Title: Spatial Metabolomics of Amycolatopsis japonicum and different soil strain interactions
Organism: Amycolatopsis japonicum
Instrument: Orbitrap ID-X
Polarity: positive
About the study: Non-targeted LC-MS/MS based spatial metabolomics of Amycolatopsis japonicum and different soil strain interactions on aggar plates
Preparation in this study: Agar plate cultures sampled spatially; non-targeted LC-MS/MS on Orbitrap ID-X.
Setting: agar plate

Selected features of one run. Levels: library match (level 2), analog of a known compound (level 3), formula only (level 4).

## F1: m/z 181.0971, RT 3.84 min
57.9346; 87,
70.0648; 72 (C4H8N+),
80.0491; 104 (C5H6N+),
86.0961; 50,
98.9612; 37,
107.0603; 38,
116.9716; 138,
120.0805; 63 (C8H10N+),
122.0836; 151 (C7H10N2+•),
125.0705; 33,
135.0915; 533 (C8H11N2+),
136.0990; 31,
136.1120; 42,
137.1072; 999 (C8H13N2+),
181.0971; 67 (C9H13N2O2+ (precursor))
ID: Composition C9H13N2O2+; not identified further. Confidence 1.00.

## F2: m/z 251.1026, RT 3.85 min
54.9774; 50,
60.0440; 185 (C2H6NO+),
70.0284; 194 (C3H4NO+),
81.0444; 57,
88.0389; 809 (C3H6NO2+),
94.0648; 824 (C6H8N+),
99.0076; 135 (C4H3O3+),
104.0493; 66 (C7H6N+),
110.0708; 114,
116.8526; 47,
120.0442; 232 (C7H6NO+),
136.0756; 87 (C8H10NO+),
139.0970; 63,
146.0599; 999 (C9H8NO+),
150.0553; 50 (C8H8NO2+),
158.0444; 48 (C6H8NO4+),
174.0549; 283 (C10H8NO2+),
192.0648; 56 (C10H10NO3+)
ID: Level 3: C12H14N2O4 | [M+H]+ | CC(=O)NC(CC(=O)c1ccccc1N)C(=O)O or isomer

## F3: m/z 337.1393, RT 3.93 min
84.0441; 291 (C4H6NO+),
120.0805; 957 (C8H10N+),
130.0496; 999 (C5H8NO3+),
166.0862; 203 (C9H12NO2+),
186.0913; 332 (C12H12NO+),
232.0970; 45 (C13H14NO3+)
ID: C16H21N2O6+; most likely C16H20N2O6 as [M+H]+. No structure assigned. Class: Carboxylic acids and derivatives. Confidence 1.00.
Structure candidates for C16H20N2O6 [M+H]+, most likely first: CC(=O)NC(CCC(=O)NC(Cc1ccccc1)C(=O)O)C(=O)O (in silico), p=19% | not listed, p=81%

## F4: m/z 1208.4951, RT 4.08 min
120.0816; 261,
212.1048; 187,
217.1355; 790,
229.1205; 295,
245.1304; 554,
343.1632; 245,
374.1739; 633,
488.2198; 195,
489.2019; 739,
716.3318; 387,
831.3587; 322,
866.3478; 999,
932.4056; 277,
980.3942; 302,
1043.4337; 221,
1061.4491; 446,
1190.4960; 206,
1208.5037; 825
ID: Not annotated.

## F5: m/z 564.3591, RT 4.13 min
86.0968; 69,
87.0438; 163 (C4H7O2+),
89.0594; 999 (C4H9O2+ (piece *CCOCCO)),
133.0857; 720 (C6H13O3+ (piece *CCOCCOCCO)),
177.1118; 130 (C8H17O4+ (piece *CCOCCOCCOCCO)),
282.9887; 63
ID: dodecaethylene glycol, OCCOCCOCCOCCOCCOCCOCCOCCOCCOCCOCCOCCO; C24H50O13, [M+NH4]+. No standard was run. Class: Organooxygen compounds. Confidence 0.96.
Structure candidates for C24H50O13 [M+NH4]+, most likely first: dodecaethylene glycol, OCCOCCOCCOCCOCCOCCOCCOCCOCCOCCOCCOCCO, p=96% | not listed, p=4%

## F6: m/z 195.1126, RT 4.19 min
70.0648; 149 (C4H8N+),
93.0694; 41 (C7H9+),
98.0598; 47 (C5H8NO+),
110.0965; 34,
123.0914; 112 (C7H11N2+),
125.0707; 38,
134.0962; 78 (C9H12N+),
136.0474; 33,
136.0993; 157 (C8H12N2+•),
149.1073; 465 (C9H13N2+),
151.1228; 999 (C9H15N2+),
195.1130; 101 (C10H15N2O2+ (precursor))
ID: C10H15N2O2+; most likely C10H14N2O2 as [M+H]+. No structure assigned. Class: Diazines. Confidence 0.89.

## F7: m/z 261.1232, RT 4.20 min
68.0491; 153 (C4H6N+),
70.0647; 411 (C4H8N+),
83.0486; 105 (C5H7O+),
84.0441; 71 (C4H6NO+),
86.0596; 396 (C4H8NO+),
86.0960; 227 (C5H12N+),
98.0597; 118 (C5H8NO+),
107.0487; 207 (C7H7O+),
114.0546; 190 (C5H8NO2+),
119.0492; 36,
120.0804; 999 (C8H10N+),
132.1021; 43,
136.0753; 312 (C8H10NO+),
149.0238; 43 (C8H5O3+),
155.0814; 54 (C7H11N2O2+),
170.0689; 52,
179.1174; 175 (C10H15N2O+),
261.1233; 88 (C14H17N2O3+ (precursor))
ID: C14H17N2O3+; most likely C14H16N2O3 as [M+H]+. No structure assigned. Class: Carboxylic acids and derivatives. Confidence 0.92.
Structure candidates for C14H16N2O3 [M+H]+, most likely first: cyclo(Phe-4-Hyp), O=C1C(Cc2ccccc2)N=C(O)C2CC(O)CN12, p=30% | cyclo(tyrosyl-prolyl), O=C1NC(Cc2ccc(O)cc2)C(=O)N2CCCC12, p=27% | cyclo(-L-Phe-D-6-Hyp), O=C1C(Cc2ccccc2)N=C(O)C2(O)CCCN12, p=9% | O=C1NC(Cc2ccccc2)C(=O)N2CCC(O)C12, p=3% | not listed, p=31%

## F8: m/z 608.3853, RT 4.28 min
84.0515; 37,
87.0439; 188 (C4H7O2+),
89.0595; 999 (C4H9O2+ (piece *CCOCCO)),
116.9326; 42,
131.0698; 38,
133.0859; 630 (C6H13O3+ (piece *CCOCCOCCO)),
166.0808; 38,
175.0963; 39,
177.1122; 148 (C8H17O4+ (piece *CCOCCOCCOCCO)),
263.1385; 58,
366.9843; 42,
390.2897; 44,
401.1590; 36
ID: HO-PEG13-OH, OCCOCCOCCOCCOCCOCCOCCOCCOCCOCCOCCOCCOCCO; C26H54O14, [M+NH4]+. No standard was run. Class: Organooxygen compounds. Confidence 0.96.
Structure candidates for C26H54O14 [M+NH4]+, most likely first: HO-PEG13-OH, OCCOCCOCCOCCOCCOCCOCCOCCOCCOCCOCCOCCOCCO, p=96% | not listed, p=4%

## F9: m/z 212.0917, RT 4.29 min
57.0333; 84 (C3H5O+),
70.0648; 66 (C4H8N+),
80.0492; 42 (C5H6N+),
81.0570; 40,
82.0648; 553 (C5H8N+),
85.0281; 443 (C4H5O2+),
93.0697; 33,
94.0648; 56 (C6H8N+),
106.0649; 91 (C7H8N+),
107.0727; 80,
120.0806; 999 (C8H10N+),
133.0519; 43,
148.0756; 632 (C9H10NO+),
166.0863; 403 (C9H12NO2+),
194.0813; 275 (C10H12NO3+),
212.0922; 82 (C10H14NO4+ (precursor))
ID: C10H14NO4+; most likely C10H13NO4 as [M+H]+. No structure assigned. Confidence 0.98.

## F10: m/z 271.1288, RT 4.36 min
70.0648; 188 (C4H8N+),
72.0804; 999 (C4H10N+),
84.0441; 234 (C4H6NO+),
86.0961; 89 (C5H12N+),
102.0547; 157 (C4H8NO2+),
108.1422; 33,
116.0703; 225 (C5H10NO2+),
163.1842; 31
ID: Composition C12H19N2O5+; not identified further. Class: Carboxylic acids and derivatives. Confidence 0.97.

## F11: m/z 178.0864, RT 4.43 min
55.9343; 187,
58.0650; 152 (C3H8N+),
90.9472; 50,
91.0541; 331 (C7H7+),
105.0698; 71 (C8H9+),
115.0545; 37 (C9H7+),
116.9655; 41,
117.0572; 119 (C8H7N+•),
119.0490; 100 (C8H7O+),
120.0445; 97 (C7H6NO+),
121.0522; 203 (C7H7NO+•),
132.0803; 53 (C9H10N+),
134.0602; 71 (C8H8NO+),
136.0755; 44 (C8H10NO+),
149.0476; 120 (C8H7NO2+•),
150.0918; 48 (C9H12NO+),
160.0757; 193 (C10H10NO+),
178.0862; 999 (C10H12NO2+ (precursor))
ID: Composition C10H12NO2+; not identified further. Confidence 0.99.

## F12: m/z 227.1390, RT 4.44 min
68.0492; 390 (C4H6N+),
70.0649; 114 (C4H8N+),
72.0441; 59 (C3H6NO+),
79.0540; 75 (C6H7+),
84.0445; 44 (C4H6NO+),
86.0598; 635 (C4H8NO+),
86.0961; 999 (C5H12N+),
91.0542; 53 (C7H7+),
93.0698; 106 (C7H9+),
107.0849; 75 (C8H11+),
109.0642; 67 (C7H9O+),
114.0548; 242 (C5H8NO2+),
114.0911; 83 (C6H12NO+),
117.0699; 44 (C9H9+),
135.0802; 100 (C9H11O+),
153.0909; 404 (C9H13O2+),
153.1385; 60 (C9H17N2+),
227.1394; 145 (C11H19N2O3+ (precursor))
ID: C11H19N2O3+; most likely C11H18N2O3 as [M+H]+. No structure assigned. Class: Carboxylic acids and derivatives. Confidence 1.00.
Structure candidates for C11H18N2O3 [M+H]+, most likely first: CC(C)CC1NC(=O)C2C(O)CCN2C1=O, p=11% | not listed, p=89%
